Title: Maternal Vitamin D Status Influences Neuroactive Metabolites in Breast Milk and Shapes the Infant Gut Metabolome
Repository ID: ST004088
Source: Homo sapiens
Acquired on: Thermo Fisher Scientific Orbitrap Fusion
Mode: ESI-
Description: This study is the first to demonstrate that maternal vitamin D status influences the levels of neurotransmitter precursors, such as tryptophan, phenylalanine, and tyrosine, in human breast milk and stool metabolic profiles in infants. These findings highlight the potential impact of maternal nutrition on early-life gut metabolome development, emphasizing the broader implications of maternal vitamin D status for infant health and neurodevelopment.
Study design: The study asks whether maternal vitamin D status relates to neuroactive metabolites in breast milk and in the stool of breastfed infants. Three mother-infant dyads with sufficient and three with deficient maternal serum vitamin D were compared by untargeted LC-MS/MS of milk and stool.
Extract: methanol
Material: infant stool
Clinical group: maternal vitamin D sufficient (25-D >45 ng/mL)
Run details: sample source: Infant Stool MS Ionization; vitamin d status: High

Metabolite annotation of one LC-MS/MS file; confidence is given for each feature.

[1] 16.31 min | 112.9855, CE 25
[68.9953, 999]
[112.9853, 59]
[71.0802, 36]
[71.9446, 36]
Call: Ion C2F3O2-, likely [M-H]- of C2HF3O2; structure open. (p = 0.99).
Candidates for C2HF3O2 [M-H]-, with the chance of each: 0.50 Trifluoroacetic acid, O=C(O)C(F)(F)F; 0.10 2,2-difluoro-2-hydroxyacetyl fluoride, O=C(F)C(O)(F)F; 0.05 difluoromethyl carbonofluoridate, O=C(F)OC(F)F; 0.35 other
Assigned peaks: 112.9853 C2F3O2- precursor; 68.9953 CF3-

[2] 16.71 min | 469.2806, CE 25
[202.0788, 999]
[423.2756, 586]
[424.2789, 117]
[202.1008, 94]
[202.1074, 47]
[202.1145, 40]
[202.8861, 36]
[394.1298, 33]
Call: Composition C25H41O8-; not identified further. (p = 0.98).
Assigned peaks: 423.2756 C24H39O6-

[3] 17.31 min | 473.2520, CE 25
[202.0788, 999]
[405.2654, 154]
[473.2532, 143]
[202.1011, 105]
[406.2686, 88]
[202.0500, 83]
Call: Composition C25H38NaO7-; not identified further. Another ion of the same compound would help confirm this. (p = 0.91).
Assigned peaks: 473.2532 C25H38NaO7- precursor; 405.2654 C24H37O5-

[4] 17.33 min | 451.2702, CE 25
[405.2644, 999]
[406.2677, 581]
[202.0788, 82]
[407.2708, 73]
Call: Composition C25H39O7-; not identified further. (p = 1.00).
Assigned peaks: 405.2644 C24H37O5-

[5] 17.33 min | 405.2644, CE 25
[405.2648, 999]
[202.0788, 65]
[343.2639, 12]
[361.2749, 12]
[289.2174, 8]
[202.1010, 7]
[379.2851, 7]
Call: Ion C24H37O5-, likely [M-H]- of C24H38O5; structure open. (p = 0.93).
Candidates for C24H38O5 [M-H]-, with the chance of each: 0.18 7-Ketodeoxycholic acid, CC(CCC(=O)O)C1CCC2C3C(=O)CC4CC(O)CCC4(C)C3CC(O)C12C; 0.82 other
Assigned peaks: 405.2648 C24H37O5- precursor; 361.2749 C23H37O3-; 343.2639 C23H35O2-; 289.2174 C19H29O2-

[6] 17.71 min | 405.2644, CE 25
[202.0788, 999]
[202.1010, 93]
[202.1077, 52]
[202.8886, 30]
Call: Ion C24H37O5-, likely [M-H]- of C24H38O5; structure open. (p = 0.97).
Candidates for C24H38O5 [M-H]-, with the chance of each: 0.18 7-Ketodeoxycholic acid, CC(CCC(=O)O)C1CCC2C3C(=O)CC4CC(O)CCC4(C)C3CC(O)C12C; 0.82 other

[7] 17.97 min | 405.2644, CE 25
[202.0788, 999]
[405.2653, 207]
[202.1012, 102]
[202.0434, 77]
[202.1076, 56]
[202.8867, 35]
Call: Ion C24H37O5-, likely [M-H]- of C24H38O5; structure open. (p = 0.96).
Candidates for C24H38O5 [M-H]-, with the chance of each: 0.18 7-Ketodeoxycholic acid, CC(CCC(=O)O)C1CCC2C3C(=O)CC4CC(O)CCC4(C)C3CC(O)C12C; 0.82 other

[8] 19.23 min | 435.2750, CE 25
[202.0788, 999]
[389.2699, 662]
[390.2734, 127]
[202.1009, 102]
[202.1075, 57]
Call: Composition C25H39O6-; not identified further. (p = 0.90).
Assigned peaks: 389.2699 C24H37O4-

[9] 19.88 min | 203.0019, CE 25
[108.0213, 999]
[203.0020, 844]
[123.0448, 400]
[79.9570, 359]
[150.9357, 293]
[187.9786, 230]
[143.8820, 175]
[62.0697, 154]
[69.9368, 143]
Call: Ion C7H7O5S-, likely [M-H]- of C7H8O5S; structure open. (p = 0.94).
Candidates for C7H8O5S [M-H]-, with the chance of each: 0.12 2-Methoxyphenol sulfate, COc1ccccc1OS(=O)(=O)O; 0.03 3-Methoxyphenol sulfate, COc1cccc(OS(=O)(=O)O)c1; 0.85 other
Assigned peaks: 203.0020 C7H7O5S- precursor; 187.9786 C6H4O5S-•; 123.0448 C7H7O2-; 108.0213 C6H4O2-•

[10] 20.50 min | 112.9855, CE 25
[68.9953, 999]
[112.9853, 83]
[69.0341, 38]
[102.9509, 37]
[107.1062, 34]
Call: Ion C2F3O2-, likely [M-H]- of C2HF3O2; structure open. (p = 0.99).
Candidates for C2HF3O2 [M-H]-, with the chance of each: 0.48 Trifluoroacetic acid, O=C(O)C(F)(F)F; 0.10 2,2-difluoro-2-hydroxyacetyl fluoride, O=C(F)C(O)(F)F; 0.05 difluoromethyl carbonofluoridate, O=C(F)OC(F)F; 0.37 other
Assigned peaks: 112.9853 C2F3O2- precursor; 68.9953 CF3-

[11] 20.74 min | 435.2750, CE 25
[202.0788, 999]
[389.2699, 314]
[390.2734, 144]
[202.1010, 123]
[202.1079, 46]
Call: Composition C25H39O6-; not identified further. Class: Steroids and steroid derivatives. (p = 0.90).
Assigned peaks: 389.2699 C24H37O4-

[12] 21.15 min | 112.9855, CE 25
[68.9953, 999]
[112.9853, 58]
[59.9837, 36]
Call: Ion C2F3O2-, likely [M-H]- of C2HF3O2; structure open. Class: Carboxylic acids and derivatives. (p = 0.99).
Candidates for C2HF3O2 [M-H]-, with the chance of each: 0.50 Trifluoroacetic acid, O=C(O)C(F)(F)F; 0.10 2,2-difluoro-2-hydroxyacetyl fluoride, O=C(F)C(O)(F)F; 0.05 difluoromethyl carbonofluoridate, O=C(F)OC(F)F; 0.35 other
Assigned peaks: 112.9853 C2F3O2- precursor; 68.9953 CF3-

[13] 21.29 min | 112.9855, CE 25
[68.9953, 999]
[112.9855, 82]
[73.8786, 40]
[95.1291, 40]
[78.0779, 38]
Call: Ion C2F3O2-, likely [M-H]- of C2HF3O2; structure open. (p = 0.98).
Candidates for C2HF3O2 [M-H]-, with the chance of each: 0.49 Trifluoroacetic acid, O=C(O)C(F)(F)F; 0.10 2,2-difluoro-2-hydroxyacetyl fluoride, O=C(F)C(O)(F)F; 0.05 difluoromethyl carbonofluoridate, O=C(F)OC(F)F; 0.36 other
Assigned peaks: 112.9855 C2F3O2- precursor; 68.9953 CF3-

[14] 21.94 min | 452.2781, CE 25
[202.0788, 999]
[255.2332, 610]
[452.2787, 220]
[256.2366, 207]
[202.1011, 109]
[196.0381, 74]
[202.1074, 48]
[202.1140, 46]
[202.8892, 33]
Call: Fragments are those of a lysophosphatidylethanolamine. Mass fits LPE 16:0, C21H44NO7P, as [M-H]-.
Assigned peaks: 452.2787 C21H43NO7P- precursor; 255.2332 C16H31O2-; 196.0381 C5H11NO5P-

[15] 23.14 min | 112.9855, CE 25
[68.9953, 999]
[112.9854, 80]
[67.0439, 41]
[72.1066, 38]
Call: Ion C2F3O2-, likely [M-H]- of C2HF3O2; structure open. (p = 0.98).
Candidates for C2HF3O2 [M-H]-, with the chance of each: 0.50 Trifluoroacetic acid, O=C(O)C(F)(F)F; 0.10 2,2-difluoro-2-hydroxyacetyl fluoride, O=C(F)C(O)(F)F; 0.05 difluoromethyl carbonofluoridate, O=C(F)OC(F)F; 0.35 other
Assigned peaks: 112.9854 C2F3O2- precursor; 68.9953 CF3-

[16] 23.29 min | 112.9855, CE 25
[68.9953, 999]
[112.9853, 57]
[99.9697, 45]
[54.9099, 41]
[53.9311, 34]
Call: Ion C2F3O2-, likely [M-H]- of C2HF3O2; structure open. Class: Carboxylic acids and derivatives. (p = 0.98).
Candidates for C2HF3O2 [M-H]-, with the chance of each: 0.48 Trifluoroacetic acid, O=C(O)C(F)(F)F; 0.10 2,2-difluoro-2-hydroxyacetyl fluoride, O=C(F)C(O)(F)F; 0.05 difluoromethyl carbonofluoridate, O=C(F)OC(F)F; 0.37 other
Assigned peaks: 112.9853 C2F3O2- precursor; 68.9953 CF3-

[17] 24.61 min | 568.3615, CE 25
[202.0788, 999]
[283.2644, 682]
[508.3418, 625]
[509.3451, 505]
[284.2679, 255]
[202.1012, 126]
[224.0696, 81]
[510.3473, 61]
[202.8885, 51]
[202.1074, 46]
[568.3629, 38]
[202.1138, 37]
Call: Level 3: LPC 18:0 | C26H54NO7P | [M+HCOO]-.
Assigned peaks: 568.3629 C27H55NO9P- precursor; 508.3418 C25H51NO7P-; 283.2644 C18H35O2-; 224.0696 C7H15NO5P-

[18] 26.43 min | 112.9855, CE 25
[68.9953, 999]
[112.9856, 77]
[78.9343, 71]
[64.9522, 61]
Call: Ion C2F3O2-, likely [M-H]- of C2HF3O2; structure open. (p = 0.98).
Candidates for C2HF3O2 [M-H]-, with the chance of each: 0.48 Trifluoroacetic acid, O=C(O)C(F)(F)F; 0.10 2,2-difluoro-2-hydroxyacetyl fluoride, O=C(F)C(O)(F)F; 0.05 difluoromethyl carbonofluoridate, O=C(F)OC(F)F; 0.37 other
Assigned peaks: 112.9856 C2F3O2- precursor; 68.9953 CF3-

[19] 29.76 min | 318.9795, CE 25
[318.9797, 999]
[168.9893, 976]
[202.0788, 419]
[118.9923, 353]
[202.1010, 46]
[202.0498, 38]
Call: Not annotated.

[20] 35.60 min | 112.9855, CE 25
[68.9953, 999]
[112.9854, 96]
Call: Ion C2F3O2-, likely [M-H]- of C2HF3O2; structure open. Class: Carboxylic acids and derivatives. (p = 0.98).
Candidates for C2HF3O2 [M-H]-, with the chance of each: 0.49 Trifluoroacetic acid, O=C(O)C(F)(F)F; 0.10 2,2-difluoro-2-hydroxyacetyl fluoride, O=C(F)C(O)(F)F; 0.05 difluoromethyl carbonofluoridate, O=C(F)OC(F)F; 0.36 other
Assigned peaks: 112.9854 C2F3O2- precursor; 68.9953 CF3-

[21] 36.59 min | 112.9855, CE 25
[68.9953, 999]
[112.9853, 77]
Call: Ion C2F3O2-, likely [M-H]- of C2HF3O2; structure open. (p = 0.98).
Candidates for C2HF3O2 [M-H]-, with the chance of each: 0.50 Trifluoroacetic acid, O=C(O)C(F)(F)F; 0.10 2,2-difluoro-2-hydroxyacetyl fluoride, O=C(F)C(O)(F)F; 0.04 difluoromethyl carbonofluoridate, O=C(F)OC(F)F; 0.36 other
Assigned peaks: 112.9853 C2F3O2- precursor; 68.9953 CF3-

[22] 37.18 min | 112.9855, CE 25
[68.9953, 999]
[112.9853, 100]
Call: Ion C2F3O2-, likely [M-H]- of C2HF3O2; structure open. Class: Carboxylic acids and derivatives. (p = 0.98).
Candidates for C2HF3O2 [M-H]-, with the chance of each: 0.49 Trifluoroacetic acid, O=C(O)C(F)(F)F; 0.10 2,2-difluoro-2-hydroxyacetyl fluoride, O=C(F)C(O)(F)F; 0.04 difluoromethyl carbonofluoridate, O=C(F)OC(F)F; 0.37 other
Assigned peaks: 112.9853 C2F3O2- precursor; 68.9953 CF3-

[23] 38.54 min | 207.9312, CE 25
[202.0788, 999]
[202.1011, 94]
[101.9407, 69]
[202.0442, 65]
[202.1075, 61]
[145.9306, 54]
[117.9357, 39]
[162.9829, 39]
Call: Not annotated.

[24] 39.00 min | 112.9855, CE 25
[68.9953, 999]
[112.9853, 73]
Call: Ion C2F3O2-, likely [M-H]- of C2HF3O2; structure open. Class: Carboxylic acids and derivatives. (p = 0.98).
Candidates for C2HF3O2 [M-H]-, with the chance of each: 0.49 Trifluoroacetic acid, O=C(O)C(F)(F)F; 0.10 2,2-difluoro-2-hydroxyacetyl fluoride, O=C(F)C(O)(F)F; 0.04 difluoromethyl carbonofluoridate, O=C(F)OC(F)F; 0.37 other
Assigned peaks: 112.9853 C2F3O2- precursor; 68.9953 CF3-
